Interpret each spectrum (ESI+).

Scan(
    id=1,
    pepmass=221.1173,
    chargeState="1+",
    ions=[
    (221.1168,20,"C13H17O3+ precursor"),
    (203.1063,51,"C13H15O2+ (loss of H2O)"),
    (179.1063,3),
    (175.1115,4),
    (165.0543,57,"C9H9O3+ (loss of C4H8)"),
    (163.0751,14,"C10H11O2+ (loss of C3H6O)"),
    (161.0959,100,"C11H13O+ (loss of C2H4O2)"),
    (146.0724,3),
    (137.0959,26,"C9H13O+ (loss of C4H4O2)"),
    (137.0597,4,"C8H9O2+ (loss of C5H8O)"),
    (133.1011,4),
    (119.0856,3),
    (85.0288,37,"C4H5O2+"),
    (83.0496,14,"C5H7O+")
]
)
Ion formula C13H17O3+; adduct and structure open. (p = 1.00). RT = 397 s

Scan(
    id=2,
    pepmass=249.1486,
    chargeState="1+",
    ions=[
    (249.1481,100,"C15H21O3+ precursor"),
    (231.1376,42,"C15H19O2+ (loss of H2O)"),
    (213.1272,24,"C15H17O+ (loss of 2 H2O)"),
    (203.1429,29,"C14H19O+ (loss of CH2O2)"),
    (203.1059,23,"C13H15O2+ (loss of C2H6O)"),
    (189.1273,24,"C13H17O+ (loss of C2H4O2)"),
    (175.1116,24,"C12H15O+ (loss of C3H6O2)"),
    (173.0960,20,"C12H13O+ (loss of C3H8O2)"),
    (171.1167,20,"C13H15+ (loss of C2H6O3)"),
    (157.1011,20,"C12H13+ (loss of C3H8O3)"),
    (145.1011,26),
    (137.0597,21,"C8H9O2+"),
    (135.0804,19),
    (95.0496,25,"C6H7O+")
]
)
Ion formula C15H21O3+; adduct and structure open. Likely class: Prenol lipids. (p = 1.00). RT = 398 s

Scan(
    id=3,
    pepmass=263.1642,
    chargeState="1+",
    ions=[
    (263.1638,100,"C16H23O3+ precursor"),
    (245.1533,28,"C16H21O2+ (loss of H2O)"),
    (227.1427,15,"C16H19O+ (loss of 2 H2O)"),
    (203.1429,21,"C14H19O+ (loss of C2H4O2)"),
    (185.1324,22,"C14H17+ (loss of C2H6O3)"),
    (179.1065,16),
    (161.0960,30,"C11H13O+"),
    (149.0960,48),
    (137.0960,40,"C9H13O+"),
    (133.1012,29),
    (121.1013,30),
    (119.0857,38,"C9H11+"),
    (109.0651,16,"C7H9O+"),
    (83.0497,23,"C5H7O+")
]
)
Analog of Rupestonic acid (C=C(C(=O)O)C1CCC(C)C2CC(=O)C(C)=C2C1); mass difference +14.0157, +CH2. So [M+H]+ of C16H22O3. The scaffold is a hypothesis. RT = 399 s

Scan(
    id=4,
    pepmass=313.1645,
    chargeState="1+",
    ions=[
    (295.1538,13,"C16H23O5+ (loss of H2O)"),
    (239.1271,13,"C13H19O4+ (loss of C3H6O2)"),
    (235.1326,26,"C14H19O3+ (loss of C2H6O3)"),
    (217.1222,15,"C14H17O2+ (loss of C2H8O4)"),
    (197.1170,22,"C11H17O3+"),
    (195.1015,100,"C11H15O3+"),
    (179.1065,16,"C11H15O2+"),
    (175.1117,38,"C12H15O+"),
    (141.0909,11,"C8H13O2+"),
    (137.0961,20,"C9H13O+"),
    (123.0806,10),
    (99.0444,15,"C5H7O2+"),
    (95.0859,12,"C7H11+"),
    (81.0704,19,"C6H9+")
]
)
Ion formula C16H25O6+; adduct and structure open. (p = 1.00). RT = 400 s

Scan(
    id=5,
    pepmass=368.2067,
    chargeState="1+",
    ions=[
    (333.1692,51,"C19H25O5+ (loss of H2O + NH3)"),
    (315.1589,100,"C19H23O4+ (loss of 2 H2O + NH3)"),
    (287.1640,29,"C18H23O3+ (loss of CH7NO3)"),
    (273.1483,34,"C17H21O3+ (loss of C2H9NO3)"),
    (187.1117,27,"C13H15O+"),
    (163.1117,23,"C11H15O+"),
    (147.0804,24,"C10H11O+"),
    (145.1012,33),
    (135.0805,34),
    (115.0756,49,"C6H11O2+"),
    (109.0651,31,"C7H9O+"),
    (101.0601,32,"C5H9O2+"),
    (95.0496,52,"C6H7O+"),
    (83.0497,26,"C5H7O+")
]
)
Likely formula C19H26O6 ([M+NH4]+, ion C19H30NO6+). (p = 0.99). RT = 400 s

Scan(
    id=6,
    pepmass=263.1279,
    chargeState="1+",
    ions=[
    (263.1273,65,"C15H19O4+ precursor"),
    (245.1532,10),
    (245.1174,8,"C15H17O3+ (loss of H2O)"),
    (217.1221,6,"C14H17O2+ (loss of CH2O2)"),
    (203.1428,6),
    (203.1065,7,"C13H15O2+ (loss of C2H4O2)"),
    (175.1116,7,"C12H15O+ (loss of C3H4O3)"),
    (161.0960,11,"C11H13O+"),
    (149.0961,10),
    (137.0961,8,"C9H13O+"),
    (133.1012,8),
    (119.0857,10,"C9H11+"),
    (109.0287,100,"C6H5O2+"),
    (83.0497,7,"C5H7O+")
]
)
Ion formula C15H19O4+; adduct and structure open. (p = 1.00). RT = 402 s

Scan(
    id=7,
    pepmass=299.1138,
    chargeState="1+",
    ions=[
    (299.1131,61,"C15H15N4O3+ precursor"),
    (282.0869,2),
    (274.1181,10),
    (256.1076,8,"C14H14N3O2+ (loss of HNCO)"),
    (228.1128,100,"C13H14N3O+ (loss of C2HNO2)"),
    (214.0972,2),
    (213.0894,3),
    (200.1180,4)
]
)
Likely formula C15H14N4O3 ([M+H]+, ion C15H15N4O3+). (p = 0.80). RT = 402 s

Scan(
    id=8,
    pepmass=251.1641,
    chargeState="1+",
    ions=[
    (251.1633,23,"C15H23O3+ precursor"),
    (233.1169,31),
    (219.1014,24),
    (201.0907,39),
    (191.1064,86,"C12H15O2+ (loss of C3H8O)"),
    (173.0959,100,"C12H13O+ (loss of C3H10O2)"),
    (163.1115,38,"C11H15O+ (loss of C4H8O2)"),
    (149.0959,51),
    (147.1166,24,"C11H15+"),
    (145.1010,64),
    (131.0854,23,"C10H11+"),
    (109.0650,23,"C7H9O+"),
    (99.0443,29,"C5H7O2+"),
    (83.0496,31,"C5H7O+")
]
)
Ion formula C15H23O3+; adduct and structure open. (p = 1.00). RT = 403 s

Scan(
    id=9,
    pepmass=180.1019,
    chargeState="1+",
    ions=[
    (163.0985,11,"C10H13NO+•"),
    (162.0907,18,"C10H12NO+ (loss of H2O)"),
    (148.0751,15,"C9H10NO+ (loss of CH4O)"),
    (146.0959,100),
    (135.1038,15,"C9H13N+•"),
    (134.0960,100,"C9H12N+ (loss of CH2O2)"),
    (120.0806,29,"C8H10N+ (loss of C2H4O2)"),
    (117.0697,9,"C9H9+ (loss of CH5NO2)"),
    (107.0854,13,"C8H11+ (loss of C2H3NO2)"),
    (98.0601,14,"C5H8NO+ (loss of C5H6O)"),
    (94.0653,36,"C6H8N+ (loss of C4H6O2)"),
    (93.0700,9,"C7H9+ (loss of C3H5NO2)"),
    (91.0545,15,"C7H7+ (loss of C3H7NO2)"),
    (81.0576,16)
]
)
Likely formula C10H13NO2 ([M+H]+, ion C10H14NO2+). (p = 0.97). RT = 404 s

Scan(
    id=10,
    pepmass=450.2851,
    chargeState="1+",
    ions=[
    (383.2216,94,"C24H31O4+ (loss of CH9NO2)"),
    (365.2111,100,"C24H29O3+ (loss of CH11NO3)"),
    (347.2006,24,"C24H27O2+"),
    (307.1692,24),
    (213.1273,47,"C15H17O+"),
    (199.1118,34,"C14H15O+"),
    (187.1118,33,"C13H15O+"),
    (173.0961,16,"C12H13O+"),
    (161.0961,23,"C11H13O+"),
    (153.0910,21,"C9H13O2+"),
    (151.0754,16,"C9H11O2+"),
    (149.0961,21),
    (135.0805,19),
    (127.0755,22,"C7H11O2+")
]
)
Likely formula C25H36O6 ([M+NH4]+, ion C25H40NO6+). (p = 0.99). RT = 405 s

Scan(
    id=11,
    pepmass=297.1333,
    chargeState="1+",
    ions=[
    (279.1573,11),
    (279.1227,100,"C15H19O5+ (loss of H2O)"),
    (251.1275,85,"C14H19O4+ (loss of CH2O2)"),
    (213.0756,65,"C10H13O5+ (loss of C5H8O)"),
    (205.1223,17,"C13H17O2+ (loss of C2H4O4)"),
    (195.0651,26,"C10H11O4+"),
    (179.1066,17,"C11H15O2+"),
    (177.0910,20,"C11H13O2+"),
    (169.0860,15,"C9H13O3+"),
    (149.0961,21),
    (123.0806,15),
    (95.0496,13,"C6H7O+"),
    (83.0497,9,"C5H7O+"),
    (81.0704,10,"C6H9+")
]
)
Likely formula C15H20O6 ([M+H]+, ion C15H21O6+). (p = 0.88). RT = 405 s

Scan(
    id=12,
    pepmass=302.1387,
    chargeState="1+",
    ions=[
    (302.1384,100,"C17H20NO4+ precursor"),
    (284.1279,23,"C17H18NO3+ (loss of H2O)"),
    (256.1329,63,"C16H18NO2+ (loss of CH2O2)"),
    (242.1172,5,"C15H16NO2+ (loss of C2H4O2)"),
    (238.1223,6,"C16H16NO+ (loss of CH2O2 + H2O)"),
    (214.1223,26,"C14H16NO+ (loss of C3H4O3)"),
    (191.0701,8,"C11H11O3+"),
    (163.0752,62,"C10H11O2+"),
    (153.0909,4,"C9H13O2+"),
    (146.0599,22,"C9H8NO+"),
    (135.0804,6),
    (125.0597,5,"C7H9O2+"),
    (120.0445,80,"C7H6NO+"),
    (94.0654,4,"C6H8N+")
]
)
Likely formula C17H19NO4 ([M+H]+, ion C17H20NO4+). (p = 0.86). RT = 406 s

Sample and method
Species named by the depositors: Bacillariophyta
Acquired on: Q Exactive
Preparation in this study: Culture extracts concentrated by PPL solid-phase extraction; analysed on a Q Exactive LC-MS.
Sample metadata: extract: PPL solid-phase extraction
Study: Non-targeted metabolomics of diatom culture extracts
